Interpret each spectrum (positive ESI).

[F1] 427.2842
[427.282:45] precursor; [409.270:12]; [391.260:8]; [313.217:6] C21H29O2+ (C6H10O2 lost); [286.189:15]; [285.185:100] C19H25O2+ (C8H14O2 lost); [284.174:4]; [283.169:6] C19H23O2+ (C8H16O2 lost); [267.174:23] C19H23O+ (C8H16O3 lost); [249.164:11] C19H21+ (C8H18O4 lost); [225.164:5] C17H21+; [197.133:4] C15H17+; [191.107:7] C12H15O2+; [185.133:5] C14H17+; [183.117:4] C14H15+; [173.132:4] C13H17+; [171.117:10] C13H15+; [169.101:5] C13H13+; [159.117:4]; [157.101:5] C12H13+; [147.117:4]; [145.101:4] C11H13+; [143.086:24] C11H11+; [133.101:5] C10H13+; [121.101:5]; [119.086:6] C9H11+; [113.060:14] C6H9O2+; [111.081:7] C7H11O+; [109.101:6] C8H13+; [107.086:8] C8H11+; [95.086:8] C7H11+; [85.065:23] C5H9O+; [83.086:4] C6H11+; [81.071:7] C6H9+; [69.071:8] C5H9+; [67.055:6] C5H7+
What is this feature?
Composition C27H39O4+; not identified further. Eluted at 5.1 min.

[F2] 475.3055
[457.299:34]; [439.285:24] C28H39O4+ (2 H2O lost); [421.274:29] C28H37O3+ (3 H2O lost); [281.154:31]; [271.133:100] C17H19O3+; [268.100:17]; [253.122:20] C17H17O2+; [243.138:50] C16H19O2+; [239.144:19] C17H19O+; [227.143:66] C16H19O+; [225.128:28] C16H17O+; [213.128:19] C15H17O+; [209.133:29] C16H17+; [199.112:19] C14H15O+; [197.063:55]; [185.133:33] C14H17+; [183.117:49] C14H15+; [159.117:21] C12H15+; [149.133:20] C11H17+; [137.133:46] C10H17+; [137.096:20] C9H13O+; [135.117:45] C10H15+; [133.101:25] C10H13+; [123.117:56]; [121.101:38]; [119.086:18] C9H11+; [111.081:30] C7H11O+; [109.101:57] C8H13+; [107.086:48] C8H11+; [99.081:22] C6H11O+; [95.086:61] C7H11+; [93.070:52] C7H9+; [83.086:33] C6H11+; [81.070:59] C6H9+; [69.070:41] C5H9+; [67.054:17] C5H7+
What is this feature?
Composition C28H43O6+; not identified further. Eluted at 5.1 min.

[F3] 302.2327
[302.233:29] precursor; [285.226:10]; [284.222:100] C16H30NO3+ (H2O lost); [266.212:6] C16H28NO2+ (2 H2O lost); [261.076:2]; [200.129:2]; [181.159:21] C12H21O+ (C4H11NO3 lost); [163.148:15] C12H19+ (C4H13NO4 lost); [135.117:3]; [130.050:19] C5H8NO3+ (C11H24O lost); [125.133:3]; [125.096:4]; [123.117:5]; [121.101:8]; [118.086:2]; [112.039:4]; [111.117:3]; [111.081:30] C7H11O+ (C9H21NO3 lost); [109.101:6] C8H13+ (C8H19NO4 lost); [107.086:7] C8H11+ (C8H21NO4 lost); [104.071:51] C4H10NO2+ (C12H22O2 lost); [101.060:2]; [97.101:21] C7H13+; [97.065:3]; [95.086:8] C7H11+; [93.070:2]; [87.044:9] C4H7O2+; [86.060:89] C4H8NO+; [85.065:3]; [83.086:16] C6H11+; [81.070:3]; [71.086:5] C5H11+; [69.070:32] C5H9+; [69.034:7] C4H5O+; [57.070:6] C4H9+; [55.055:4] C4H7+
Identity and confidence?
Ion C16H32NO4+, likely [M+H]+ of C16H31NO4; structure open. Class: Carboxylic acids and derivatives. Eluted at 5.1 min.

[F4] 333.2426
[333.243:100] precursor; [315.232:7] C21H31O2+ (H2O lost); [287.201:6] C19H27O2+ (C2H6O lost); [201.164:9] C15H21+ (C6H12O3 lost); [193.122:23] C12H17O2+ (C9H16O lost); [191.107:10] C12H15O2+ (C9H18O lost); [189.091:50] C12H13O2+ (C9H20O lost); [187.148:7] C14H19+ (C7H14O3 lost); [185.133:6] C14H17+ (C7H16O3 lost); [175.112:10] C12H15O+ (C9H18O2 lost); [171.117:6] C13H15+ (C8H18O3 lost); [171.080:6] C12H11O+ (C9H22O2 lost); [159.117:8] C12H15+ (C9H18O3 lost); [157.101:10] C12H13+ (C9H20O3 lost); [147.117:10] C11H15+ (C10H18O3 lost); [145.101:21] C11H13+ (C10H20O3 lost); [143.086:29] C11H11+ (C10H22O3 lost); [133.101:12] C10H13+; [131.086:11] C10H11+; [123.117:50]; [121.101:6]; [119.086:8] C9H11+; [109.101:13] C8H13+; [107.086:11] C8H11+; [105.070:12] C8H9+; [95.086:19] C7H11+; [93.070:8] C7H9+; [85.065:10] C5H9O+; [83.086:15] C6H11+; [81.070:43] C6H9+; [71.086:7] C5H11+; [71.049:8] C4H7O+; [69.070:25] C5H9+; [67.054:10] C5H7+; [57.070:13] C4H9+; [55.055:9] C4H7+
Identity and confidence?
Composition C21H33O3+; not identified further. Eluted at 5.1 min.

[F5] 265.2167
[265.217:65] precursor; [247.206:56] C17H27O+ (H2O lost); [247.169:23]; [246.185:24]; [229.195:32] C17H25+ (2 H2O lost); [225.185:64] C14H25O2+ (C3H4 lost); [225.149:49]; [219.211:100] C16H27+ (CH2O2 lost); [207.175:54] C14H23O+ (C3H6O lost); [205.195:29] C15H25+ (C2H4O2 lost); [191.107:51]; [189.164:34] C14H21+ (C3H8O2 lost); [177.128:20] C12H17O+ (C5H12O lost); [168.078:18]; [163.148:52] C12H19+ (C5H10O2 lost); [159.117:19]; [151.148:48] C11H19+ (C6H10O2 lost); [149.133:97] C11H17+ (C6H12O2 lost); [139.039:24]; [135.117:52] C10H15+ (C7H14O2 lost); [133.102:22] C10H13+ (C7H16O2 lost); [123.117:46]; [121.101:44]; [109.101:76] C8H13+ (C9H16O2 lost); [107.086:43] C8H11+ (C9H18O2 lost); [105.070:36] C8H9+ (C9H20O2 lost); [100.076:38]; [97.101:57] C7H13+ (C10H16O2 lost); [95.086:71] C7H11+ (C10H18O2 lost); [93.070:27] C7H9+ (C10H20O2 lost); [83.086:35] C6H11+ (C11H18O2 lost); [81.070:49] C6H9+ (C11H20O2 lost); [71.086:22] C5H11+ (C12H18O2 lost); [69.070:37] C5H9+ (C12H20O2 lost); [67.054:19] C5H7+ (C12H22O2 lost); [57.070:19] C4H9+
Best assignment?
Composition C17H29O2+; not identified further. Eluted at 5.1 min.
Chance of each structure for C17H28O2 [M+H]+: 0.16 3,7,11-Trimethyl-2,6,10-dodecatrienyl acetate, CC(=O)OCC=C(C)CCC=C(C)CCC=C(C)C | 0.05 7-ethyl-3,11-dimethyltrideca-2,6,10-trienoic acid, CCC(C)=CCCC(=CCCC(C)=CC(=O)O)CC | 0.79 other

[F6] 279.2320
[279.232:48] precursor; [261.221:10] C18H29O+ (H2O lost); [261.185:7]; [219.057:9]; [209.154:7] C13H21O2+ (C5H10 lost); [177.127:8] C12H17O+ (C6H14O lost); [173.132:12]; [165.091:7] C10H13O2+ (C8H18 lost); [161.132:10] C12H17+ (C6H14O2 lost); [159.117:11]; [149.133:11] C11H17+ (C7H14O2 lost); [149.096:8] C10H13O+ (C8H18O lost); [149.023:16]; [147.117:11] C11H15+ (C7H16O2 lost); [145.101:8] C11H13+ (C7H18O2 lost); [137.133:21] C10H17+ (C8H14O2 lost); [135.117:18] C10H15+ (C8H16O2 lost); [135.081:9] C9H11O+ (C9H20O lost); [133.101:10] C10H13+ (C8H18O2 lost); [131.086:10] C10H11+ (C8H20O2 lost); [123.117:29]; [121.101:21]; [119.086:13] C9H11+ (C9H20O2 lost); [109.101:58] C8H13+ (C10H18O2 lost); [107.086:22] C8H11+ (C10H20O2 lost); [105.070:10] C8H9+ (C10H22O2 lost); [97.101:8] C7H13+ (C11H18O2 lost); [95.086:100] C7H11+ (C11H20O2 lost); [93.070:19] C7H9+ (C11H22O2 lost); [91.054:7] C7H7+ (C11H24O2 lost); [83.086:13] C6H11+ (C12H20O2 lost); [81.070:91] C6H9+ (C12H22O2 lost); [81.034:8] C5H5O+ (C13H26O lost); [79.054:9] C6H7+; [69.070:20] C5H9+; [67.054:59] C5H7+
What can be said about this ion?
Composition C18H31O2+; not identified further. Eluted at 5.1 min.

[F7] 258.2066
[258.207:29] precursor; [241.199:2]; [240.196:27] C14H26NO2+ (H2O lost); [198.185:2]; [169.159:4]; [152.151:4]; [151.148:60] C11H19+ (C3H9NO3 lost); [141.164:2]; [109.101:11] C8H13+ (C6H15NO3 lost); [99.117:5] C7H15+ (C7H13NO3 lost); [99.080:10] C6H11O+ (C8H17NO2 lost); [96.089:2]; [95.086:36] C7H11+ (C7H17NO3 lost); [91.058:2]; [90.055:100] C3H8NO2+ (C11H20O lost); [86.104:1]; [85.101:48] C6H13+ (C8H15NO3 lost); [83.085:1]; [81.070:10] C6H9+ (C8H19NO3 lost); [72.089:1]; [72.044:8] C3H6NO+ (C11H22O2 lost); [71.086:48] C5H11+ (C9H17NO3 lost); [69.070:2]; [57.070:32] C4H9+
Which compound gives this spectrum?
Ion C14H28NO3+, likely [M+H]+ of C14H27NO3; structure open. Eluted at 5.2 min.

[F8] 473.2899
[473.291:100] precursor; [455.280:32] C28H39O5+ (H2O lost); [443.279:18] C27H39O5+ (CH2O lost); [437.268:15] C28H37O4+ (2 H2O lost); [425.270:16] C27H37O4+ (CH4O2 lost); [341.175:15] C21H25O4+ (C7H16O2 lost); [313.179:27] C20H25O3+ (C8H16O3 lost); [295.169:21] C20H23O2+ (C8H18O4 lost); [283.133:20] C18H19O3+ (C10H22O3 lost); [281.154:18] C19H21O2+ (C9H20O4 lost); [241.122:15] C16H17O2+; [229.122:27] C15H17O2+; [227.143:13] C16H19O+; [195.138:14] C12H19O2+; [187.112:20] C13H15O+; [175.112:14] C12H15O+; [161.133:14] C12H17+; [137.096:17] C9H13O+; [135.117:32] C10H15+; [135.081:15] C9H11O+; [133.101:14] C10H13+; [123.117:47]; [121.101:26]; [121.065:13] C8H9O+; [119.086:16] C9H11+; [109.101:47] C8H13+; [107.086:26] C8H11+; [105.070:13] C8H9+; [103.039:24] C4H7O3+; [99.081:26] C6H11O+; [95.086:60] C7H11+; [93.070:19] C7H9+; [87.044:17] C4H7O2+; [83.086:23] C6H11+; [81.070:52] C6H9+; [69.070:28] C5H9+
Annotation?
Composition C28H41O6+; not identified further. Eluted at 5.2 min.

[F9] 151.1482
[151.148:48] precursor; [123.117:6]; [110.104:4]; [110.060:6]; [109.101:67] C8H13+ (C3H6 lost); [107.085:1]; [96.089:5]; [95.086:100] C7H11+ (C4H8 lost); [93.070:2]; [87.004:2]; [83.086:4]; [81.070:19] C6H9+ (C5H10 lost); [71.086:9] C5H11+ (C6H8 lost); [69.070:7] C5H9+ (C6H10 lost); [67.054:8] C5H7+ (C6H12 lost); [57.070:11] C4H9+ (C7H10 lost); [55.055:1]
What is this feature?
Composition C11H19+; not identified further. May be an in-source fragment of F5. Eluted at 5.2 min.

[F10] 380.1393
[380.139:100] precursor; [349.098:1]; [339.113:1]; [324.122:2]; [323.118:15] C22H15N2O+ (C2H3NO lost); [321.102:1]; [307.123:1]; [146.024:1]; [133.084:4]; [132.081:83] C9H10N+; [92.058:1]; [91.054:36] C7H7+
Annotation?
Composition C24H18N3O2+; not identified further. Class: Pyrimidodiazepines. Eluted at 5.2 min.

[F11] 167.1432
[167.143:86] precursor; [149.133:17] C11H17+ (H2O lost); [149.096:4]; [139.112:4]; [126.055:24]; [125.096:8] C8H13O+ (C3H6 lost); [123.117:25]; [121.101:34]; [112.084:3]; [111.080:70] C7H11O+ (C4H8 lost); [109.101:29] C8H13+ (C3H6O lost); [107.086:39] C8H11+ (C3H8O lost); [105.070:4]; [98.068:3]; [97.101:30] C7H13+ (C4H6O lost); [97.065:64] C6H9O+ (C5H10 lost); [95.086:47] C7H11+ (C4H8O lost); [93.070:24] C7H9+ (C4H10O lost); [85.065:4]; [84.960:10]; [84.089:5]; [83.086:100] C6H11+ (C5H8O lost); [83.049:7] C5H7O+ (C6H12 lost); [81.070:15] C6H9+ (C5H10O lost); [79.054:6] C6H7+ (C5H12O lost); [73.065:56] C4H9O+ (C7H10 lost); [71.086:13] C5H11+ (C6H8O lost); [71.049:8] C4H7O+ (C7H12 lost); [70.073:3]; [69.070:90] C5H9+ (C6H10O lost); [69.034:28] C4H5O+ (C7H14 lost); [67.054:12] C5H7+ (C6H12O lost); [57.070:32] C4H9+ (C7H10O lost); [57.034:4]; [55.055:51] C4H7+ (C7H12O lost); [53.003:3]
What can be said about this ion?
Composition C11H19O+; not identified further. Eluted at 5.2 min.

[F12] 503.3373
[486.330:13]; [485.327:71] C30H45O5+ (H2O lost); [467.316:5] C30H43O4+ (2 H2O lost); [456.319:4]; [455.316:20] C29H43O4+ (CH4O2 lost); [425.266:1]; [415.248:4]; [385.237:3]; [359.222:2]; [353.248:3]; [347.221:3]; [335.237:3]; [329.211:2]; [323.236:4] C23H31O+ (C7H16O5 lost); [285.185:2]; [283.169:3]; [227.144:1]; [185.132:1]; [140.115:5]; [139.112:100] C9H15O+; [137.096:2]; [123.081:2]; [122.104:2]; [121.101:39]; [111.080:3]; [109.101:14] C8H13+; [105.070:2]; [95.086:2]; [93.070:4]; [85.065:1]; [83.086:1]; [81.070:2]; [71.086:23] C5H11+; [69.034:4] C4H5O+; [67.054:2]; [59.049:2]
Identity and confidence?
Composition C30H47O6+; not identified further. Eluted at 5.2 min.

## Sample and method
Organism: Alternaria
Instrument: Q Exactive
Preparation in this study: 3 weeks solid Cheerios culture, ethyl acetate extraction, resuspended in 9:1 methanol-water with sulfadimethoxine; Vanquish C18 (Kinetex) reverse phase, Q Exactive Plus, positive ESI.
Time: 3 weeks
Extract: ethyl acetate
Method: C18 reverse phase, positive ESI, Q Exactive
Material: fungal culture extract
Data set: Chemical and Genetic Fungal Diversity
Keywords: LCMS, ALTERNARIA
